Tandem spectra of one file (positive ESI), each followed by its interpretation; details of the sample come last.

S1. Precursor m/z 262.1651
strong (>30%): 97.1020 [C7H13+] 120.0813 189.0913
medium (5-30%): 55.0554 [C4H7+] 69.0710 [C5H9+] 73.0659 [C4H9O+] 86.0608 105.0706 [C8H9+] 134.0970 161.0960 [C11H13O+]
Annotation?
Ion formula C12H24NO5+; adduct and structure open. Retention time: 604 s.

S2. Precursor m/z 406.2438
strong (>30%): 101.0605 [C5H9O2+] 115.0758 [C6H11O2+] 143.0707
medium (5-30%): 73.0658 [C4H9O+] 105.0705 [C8H9+] 129.0551 [C6H9O3+] 129.0916 [C7H13O2+] 139.0758 [C8H11O2+] 171.1017 [C9H15O3+] 229.1433 [C12H21O4+]
What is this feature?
Likely formula C19H32O8 ([M+NH4]+, ion C19H36NO8+). Retention time: 605 s.

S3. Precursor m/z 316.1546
strong (>30%): 109.0290 [C6H5O2+] 253.1225 [C17H17O2+ loss of CH5NO2] 281.1175 [C18H17O3+ loss of H2O + NH3]
medium (5-30%): 115.0758 [C6H11O2+] 155.0857 [C12H11+] 165.0913 [C10H13O2+] 225.1282 [C16H17O+ loss of C2H5NO3] 254.1258 282.1210 299.1285 [C18H19O4+ loss of NH3]
What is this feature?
Likely formula C18H18O4 ([M+NH4]+, ion C18H22NO4+). Retention time: 606 s.

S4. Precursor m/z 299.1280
strong (>30%): 109.0290 [C6H5O2+] 253.1224 [C17H17O2+ loss of CH2O2]
medium (5-30%): 73.0658 [C4H9O+] 101.0605 [C5H9O2+] 105.0705 [C8H9+] 111.0445 [C6H7O2+] 143.0706 165.0911 [C10H13O2+] 282.2792 297.1685
Which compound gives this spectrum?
Likely formula C18H18O4 ([M+H]+, ion C18H19O4+). Retention time: 607 s.

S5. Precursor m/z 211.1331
strong (>30%): 109.1017 [C8H13+] 137.0966 [C9H13O+ loss of C3H6O2]
medium (5-30%): 86.0972 110.1050 119.0860 [C9H11+ loss of C3H8O3] 123.0809 [C8H11O+ loss of C4H8O2] 138.0997 165.0912 [C10H13O2+ loss of C2H6O] 183.1019 [C10H15O3+ loss of C2H4] 211.1327 [C12H19O3+ precursor]
Best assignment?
Ion formula C12H19O3+; adduct and structure open. Retention time: 608 s.

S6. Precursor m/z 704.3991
strong (>30%): 544.3243 [C38H42NO2+] 545.3279
medium (5-30%): 542.3447 614.3627 [C43H46F2N+ loss of C2H6N2O2] 615.3613 704.3974
weak (<5%): 313.2738 543.3436 546.3303 616.3548 [C41H44F2N3+ loss of C4H8O2]
What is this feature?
Ion C45H52F2N3O2+; neutral C45H51F2N3O2, RDBE 21; structure open. Retention time: 609 s.

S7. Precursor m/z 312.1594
strong (>30%): 105.0706 [C8H9+]
medium (5-30%): 106.0739 120.0812 [C8H10N+] 162.0915 [C10H12NO+]
weak (<5%): 121.0847 163.0949
Best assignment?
Likely formula C19H21NO3 ([M+H]+, ion C19H22NO3+). Class: Carboxylic acids and derivatives. Retention time: 611 s.
Structure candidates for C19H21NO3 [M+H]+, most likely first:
  CC(=O)NC(Cc1ccccc1)C(=O)OCCc1ccccc1 (in silico) (14%)
  not listed (86%)

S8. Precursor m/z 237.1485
strong (>30%): 83.0500 [C5H7O+] 121.1017 [C9H13+] 149.0963 [C10H13O+ loss of C4H8O2] 163.1118 [C11H15O+ loss of C3H6O2] 191.1070 [C12H15O2+ loss of C2H6O] 237.1484 [C14H21O3+ precursor]
medium (5-30%): 69.0709 [C5H9+] 135.1173 [C10H15+] 145.1015 [C11H13+ loss of C3H8O3] 181.0863 [C10H13O3+ loss of C4H8]
Identity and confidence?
Ion formula C14H21O3+; adduct and structure open. Retention time: 611 s.

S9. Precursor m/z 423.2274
strong (>30%): 115.0758 [C6H11O2+] 143.0706 144.0813 [C10H10N+] 201.1025 [C12H13N2O+] 203.1184 [C12H15N2O+] 248.1069 [C17H14NO+] 307.1443 [C19H19N2O2+]
medium (5-30%): 107.0498 [C7H7O+] 171.1019 [C9H15O3+] 371.2580
Identity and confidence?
Likely formula C25H30N2O4 ([M+H]+, ion C25H31N2O4+). Retention time: 612 s.

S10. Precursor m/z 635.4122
strong (>30%): 86.0972 [C5H12N+] 282.1814 [C14H24N3O3+] 310.1764 [C15H24N3O4+] 423.2601
medium (5-30%): 181.1338 [C10H17N2O+] 209.1289 [C11H17N2O2+] 213.1601 [C11H21N2O2+] 322.2130 [C17H28N3O3+] 378.2387 395.2653
Annotation?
Likely formula C32H54N6O7 ([M+H]+, ion C32H55N6O7+). Class: Carboxylic acids and derivatives. Retention time: 612 s.

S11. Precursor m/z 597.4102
strong (>30%): 115.0758 [C6H11O2+] 337.2525 466.3316 [C30H44NO3+] 467.3348 484.3420 [C30H46NO4+] 485.3461
medium (5-30%): 319.2416 [C24H31+] 338.2563 412.2845 [C23H40O6+•] 526.3535 [C32H48NO5+ loss of H9NO3]
What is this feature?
Likely formula C32H53NO8 ([M+NH4]+, ion C32H57N2O8+). Class: Steroids and steroid derivatives. Retention time: 613 s.

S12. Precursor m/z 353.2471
strong (>30%): 105.0705 [C8H9+]
medium (5-30%): 101.0604 [C5H9O2+] 106.0738 113.0601 [C6H9O2+] 155.0704 197.0811 308.9002 319.1536 335.2370 [C24H31O+ loss of H2O] 353.2476 [C24H33O2+ precursor]
Annotation?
Ion formula C24H33O2+; adduct and structure open. Retention time: 614 s.

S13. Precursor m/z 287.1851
strong (>30%): 57.0710 [C4H9+] 69.0709 [C5H9+] 73.0658 [C4H9O+] 89.0242 [C3H5O3+] 101.0605 [C5H9O2+] 115.0758 [C6H11O2+] 173.0811 [C8H13O4+]
medium (5-30%): 71.0138 [C3H3O2+] 129.0551 [C6H9O3+] 189.0761 [C8H13O5+ loss of C7H14]
Which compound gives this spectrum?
Likely formula C15H26O5 ([M+H]+, ion C15H27O5+). Retention time: 616 s.

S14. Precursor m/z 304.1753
strong (>30%): 105.0706 [C8H9+] 111.0446 [C6H7O2+] 129.0552 [C6H9O3+]
medium (5-30%): 69.0710 [C5H9+] 71.0866 [C5H11+] 73.0658 [C4H9O+] 101.0605 [C5H9O2+] 115.0758 [C6H11O2+] 143.0707 171.0654 [C8H11O4+]
Identity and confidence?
Likely formula C14H22O6 ([M+NH4]+, ion C14H26NO6+). Retention time: 616 s.

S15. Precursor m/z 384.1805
strong (>30%): 73.0659 [C4H9O+] 100.1128 [C6H14N+] 101.0604 [C5H9O2+] 105.0706 [C8H9+] 115.0758 [C6H11O2+] 143.0706 213.1281 [C15H17O+] 384.1785 [C22H26NO5+ precursor]
medium (5-30%): 121.1017 [C9H13+] 338.1751 [C21H24NO3+ loss of CH2O2]
Annotation?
Ion formula C22H26NO5+; adduct and structure open. Retention time: 617 s.

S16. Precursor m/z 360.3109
strong (>30%): 60.0455 [C2H6NO+] 102.0557 [C4H8NO2+] 143.0707 165.0913 [C10H13O2+] 264.2688 [C18H34N+ loss of C2H8O4] 282.2795 [C18H36NO+ loss of C2H6O3]
medium (5-30%): 101.0605 [C5H9O2+] 115.0758 [C6H11O2+] 342.3007 [C20H40NO3+ loss of H2O] 358.2826
Which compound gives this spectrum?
Ion formula C20H42NO4+; adduct and structure open. Retention time: 620 s.

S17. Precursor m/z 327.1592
strong (>30%): 105.0706 [C8H9+] 107.0498 [C7H7O+] 257.1533 [C17H21O2+ loss of C3H2O2] 299.1646 [C19H23O3+ loss of CO]
medium (5-30%): 95.0864 [C7H11+] 98.9850 109.0290 [C6H5O2+] 191.1071 [C12H15O2+] 255.1200 300.1684
What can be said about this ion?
Ion formula C20H23O4+; adduct and structure open. Retention time: 621 s.

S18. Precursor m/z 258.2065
strong (>30%): 86.0973 [C5H12N+] 115.0394 132.1024 [C6H14NO2+]
medium (5-30%): 57.0710 [C4H9+] 71.0866 87.0449 87.1006 127.1123 [C8H15O+]
weak (<5%): 133.1059 231.1016
Identity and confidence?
Tentative: Leu-C8:0 (C14H27NO3, [M+H]+), CCCCCCCC(=O)NC(CC(C)C)C(=O)O, or a close isomer. Retention time: 621 s.

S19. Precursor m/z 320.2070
strong (>30%): 71.0866 [C5H11+] 73.0658 [C4H9O+] 101.0604 [C5H9O2+] 105.0706 [C8H9+] 115.0394 [C5H7O3+] 115.0758 [C6H11O2+] 135.0810 [C9H11O+] 143.0706 285.1699 [C15H25O5+ loss of H2O + NH3]
medium (5-30%): 143.0343 [C6H7O4+]
What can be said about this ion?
Likely formula C15H26O6 ([M+NH4]+, ion C15H30NO6+). Retention time: 622 s.

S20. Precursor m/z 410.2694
strong (>30%): 105.0706 [C8H9+] 143.0706 227.1432 [C16H19O+] 253.1591 [C18H21O+] 317.2267 [C24H29+ loss of C2H7NO3] 335.2374 [C24H31O+ loss of C2H5NO2]
medium (5-30%): 76.0403 [C2H6NO2+] 101.0605 [C5H9O2+] 235.1482 [C18H19+] 336.2409
Which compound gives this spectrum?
Ion formula C26H36NO3+; adduct and structure open. Another ion of the same compound would help confirm this. Retention time: 624 s.

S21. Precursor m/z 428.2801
strong (>30%): 158.0814 [C7H12NO3+] 335.2372 [C24H31O+ loss of C2H7NO3] 353.2477 [C24H33O2+ loss of C2H5NO2]
medium (5-30%): 76.0403 [C2H6NO2+] 105.0706 [C8H9+] 227.1435 [C16H19O+] 317.2264 [C24H29+] 336.2405 410.2691 [C26H36NO3+ loss of H2O] 428.2792 [C26H38NO4+ precursor]
Identity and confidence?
Ion formula C26H38NO4+; adduct and structure open. Class: Steroids and steroid derivatives. Retention time: 625 s.

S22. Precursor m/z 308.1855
strong (>30%): 134.0970 [C9H12N+] 208.1335 [C12H18NO2+]
medium (5-30%): 135.1003 209.1369
weak (<5%): 73.0658 105.0705 [C8H9+] 143.0707
Annotation?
Likely formula C17H25NO4 ([M+H]+, ion C17H26NO4+). Class: Carboxylic acids and derivatives. Retention time: 626 s.

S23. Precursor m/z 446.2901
strong (>30%): 73.0658 [C4H9O+] 101.0605 [C5H9O2+] 105.0706 [C8H9+] 115.0758 [C6H11O2+] 129.0551 [C6H9O3+] 143.0707 317.2268 [C24H29+] 335.2372 [C24H31O+] 337.2523 [C24H33O+] 355.2630 [C24H35O2+ loss of C2H5NO3]
What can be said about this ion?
Ion formula probably C26H40NO5+. Another ion of the same compound would help confirm this. Retention time: 626 s.

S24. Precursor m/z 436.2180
strong (>30%): 115.0758 [C6H11O2+] 143.0707
medium (5-30%): 73.0658 [C4H9O+] 101.0605 [C5H9O2+] 105.0706 [C8H9+] 116.0790 117.0551 [C5H9O3+] 144.0736 171.1013 [C9H15O3+] 185.1174 [C10H17O3+]
Best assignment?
Likely formula C19H30O10 ([M+NH4]+, ion C19H34NO10+). Retention time: 629 s.

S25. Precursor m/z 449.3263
strong (>30%): 101.0604 [C5H9O2+] 115.0758 [C6H11O2+] 143.0706 321.2578 [C24H33+] 339.2684 [C24H35O+] 431.3156 [C27H43O4+ loss of H2O]
medium (5-30%): 73.0658 [C4H9O+] 129.0551 [C6H9O3+] 171.0654 [C8H11O4+] 340.2717
Which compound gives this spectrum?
Ion formula probably C27H45O5+. Class: Steroids and steroid derivatives. Retention time: 630 s.

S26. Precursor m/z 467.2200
strong (>30%): 135.0808 [C9H11O+] 189.1390 227.0835 [C12H16ClO2+]
medium (5-30%): 81.0708 [C6H9+] 95.0863 [C7H11+] 161.0962 [C11H13O+] 209.1174 [C12H17O3+] 228.0867 229.0804 339.2689
Annotation?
Likely formula C25H35ClO6 ([M+H]+, ion C25H36ClO6+). Class: Benzene and substituted derivatives. Retention time: 631 s.
Structure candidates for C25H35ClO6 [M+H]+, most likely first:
  CC(C)(c1ccc(OCC(O)CCl)cc1)c1ccc(OCC(O)COCCCCO)cc1 (16%)
  CCOCCOCC(O)COc1ccc(C(C)(C)c2ccc(OCC(O)CCl)cc2)cc1 (in silico) (3%)
  COCC(C)OCC(O)COc1ccc(C(C)(C)c2ccc(OCC(O)CCl)cc2)cc1 (in silico) (3%)
  not listed (78%)

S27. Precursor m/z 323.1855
strong (>30%): 105.0706 [C8H9+] 129.0551 [C6H9O3+]
medium (5-30%): 73.0658 [C4H9O+] 106.0738 111.0445 [C6H7O2+] 141.0914 [C8H13O2+]
weak (<5%): 101.0604 130.0584 201.1124
What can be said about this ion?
Likely formula C18H26O5 ([M+H]+, ion C18H27O5+). Retention time: 633 s.

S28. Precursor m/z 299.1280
strong (>30%): 109.0290 [C6H5O2+] 253.1223 [C17H17O2+ loss of CH2O2] 299.1284 [C18H19O4+ precursor]
medium (5-30%): 99.0450 [C5H7O2+] 135.0809 [C9H11O+] 156.0935 [C12H12+•] 165.0912 [C10H13O2+] 222.1041 [C16H14O+•] 237.1275 [C17H17O+ loss of CH2O3] 254.1257
Which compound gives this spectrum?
Ion formula C18H19O4+; adduct and structure open. Retention time: 633 s.

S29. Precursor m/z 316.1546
strong (>30%): 109.0290 [C6H5O2+] 253.1223 [C17H17O2+ loss of CH5NO2] 299.1281 [C18H19O4+ loss of NH3]
medium (5-30%): 83.0864 [C6H11+] 95.0863 [C7H11+] 97.1020 [C7H13+] 109.1018 [C8H13+] 113.0602 [C6H9O2+] 254.1257 300.1312
Which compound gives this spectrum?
Likely formula C18H18O4 ([M+NH4]+, ion C18H22NO4+). Retention time: 633 s.

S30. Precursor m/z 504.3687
strong (>30%): 107.0498 [C7H7O+] 151.0392 [C8H7O3+] 227.0836 468.3477 [C30H46NO3+ loss of 2 H2O] 486.3579 [C30H48NO4+ loss of H2O] 504.3705 [C30H50NO5+ precursor]
medium (5-30%): 73.0658 [C4H9O+] 115.0758 [C6H11O2+] 339.2679 [C24H35O+] 487.3603
Which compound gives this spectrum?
Ion formula C30H50NO5+; adduct and structure open. Class: Steroids and steroid derivatives. Retention time: 633 s.

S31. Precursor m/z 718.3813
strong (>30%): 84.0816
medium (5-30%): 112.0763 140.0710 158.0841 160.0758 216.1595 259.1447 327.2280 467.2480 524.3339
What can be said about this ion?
No annotation. Retention time: 635 s.

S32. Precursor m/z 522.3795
strong (>30%): 339.2677 468.3474 [C30H46NO3+ loss of 3 H2O] 469.3508 486.3579 [C30H48NO4+ loss of 2 H2O]
medium (5-30%): 76.0403 [C2H6NO2+] 130.0867 [C6H12NO2+] 321.2576 414.3001 487.3610 504.3694 [C30H50NO5+ loss of H2O]
Which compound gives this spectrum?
Likely formula C30H51NO6 ([M+H]+, ion C30H52NO6+). Class: Steroids and steroid derivatives. Retention time: 636 s.

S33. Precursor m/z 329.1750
strong (>30%): 98.9850 165.0912 [C10H13O2+]
medium (5-30%): 74.0611 166.0945
weak (<5%): 83.0500 101.0605 137.0966 [C9H13O+] 143.0708 174.9923 176.9896
Annotation?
Ion formula C20H25O4+; adduct and structure open. Retention time: 637 s.

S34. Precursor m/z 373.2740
strong (>30%): 100.1128 105.0706 [C8H9+] 143.0707 145.0499 145.1014 [C11H13+] 165.0913 [C10H13O2+] 309.2577 [C23H33+ loss of CH2O2 + H2O] 355.2630 [C24H35O2+ loss of H2O] 356.2671
medium (5-30%): 337.2523 [C24H33O+ loss of 2 H2O]
Which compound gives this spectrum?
Ion formula C24H37O3+; adduct and structure open. Retention time: 639 s.
Structure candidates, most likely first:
  12-Ketolithocholic acid, CC(CCC(=O)O)C1CCC2C3CCC4CC(O)CCC4(C)C3CC(=O)C12C as [M+H-H2O]+ (7%)
  CC(CCC(=O)O)C1CCC2C3=CCC4CCCCC4(C)C3CC(=O)C21C as [M+H]+ (in silico) (6%)
  not listed (87%)

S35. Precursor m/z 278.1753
strong (>30%): 134.0969 [C9H12N+] 208.1336 [C12H18NO2+ loss of C4H6O]
medium (5-30%): 105.0705 [C8H9+] 135.0810 [C9H11O+] 135.1003 145.0497 149.0236 [C8H5O3+] 204.1387 [C13H18NO+ loss of C3H6O2] 209.1370 219.1743 [C15H23O+ loss of CHNO2]
What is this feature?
Likely formula C16H23NO3 ([M+H]+, ion C16H24NO3+). Retention time: 641 s.

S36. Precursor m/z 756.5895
strong (>30%): 367.3210 [C23H43O3+] 398.2415
medium (5-30%): 69.0711 [C5H9+] 81.0708 [C6H9+] 83.0864 [C6H11+] 95.0865 [C7H11+] 97.1020 [C7H13+] 109.1019 [C8H13+] 368.3236 377.2630
Identity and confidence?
Likely formula C43H82NO7P ([M+H]+, ion C43H83NO7P+). Class: Glycerophospholipids. Retention time: 643 s.

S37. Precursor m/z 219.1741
strong (>30%): 205.1591 [C14H21O+ loss of CH2] 219.1746 [C15H23O+ precursor]
medium (5-30%): 73.0658 [C4H9O+] 101.0241 101.0604 121.0289 135.1173 [C10H15+ loss of C5H8O] 159.1171 [C12H15+ loss of C3H8O] 203.1435 [C14H19O+ loss of CH4]
weak (<5%): 121.0653 [C8H9O+ loss of C7H14]
Best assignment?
Ion formula C15H23O+; adduct and structure open. Retention time: 644 s.
Structure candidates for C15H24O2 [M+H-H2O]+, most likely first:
  2,6-di-tert-butyl-4-methoxyphenol, COc1cc(C(C)(C)C)c(O)c(C(C)(C)C)c1 (12%)
  3,5-Di-tert-butyl-4-hydroxybenzyl alcohol, CC(C)(C)c1cc(CO)cc(C(C)(C)C)c1O (10%)
  not listed (78%)

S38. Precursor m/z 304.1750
strong (>30%): 111.0446 [C6H7O2+] 129.0552 [C6H9O3+]
medium (5-30%): 69.0709 [C5H9+] 71.0865 [C5H11+] 73.0658 [C4H9O+] 91.0551 [C7H7+] 101.0604 [C5H9O2+] 105.0706 [C8H9+] 130.0584 171.0653 [C8H11O4+]
What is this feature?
Likely formula C14H22O6 ([M+NH4]+, ion C14H26NO6+). Retention time: 644 s.

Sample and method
Source: Fusarium fujikuroi
Acquired on: Q Exactive
Material: culture extract
Treatment: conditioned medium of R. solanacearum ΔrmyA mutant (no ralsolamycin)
Medium: high-nitrogen ICI medium (60 mM NH4NO3)
Data set: Fusarium
Keywords: Co-Culture 10% ICI 100% ICI
MassIVE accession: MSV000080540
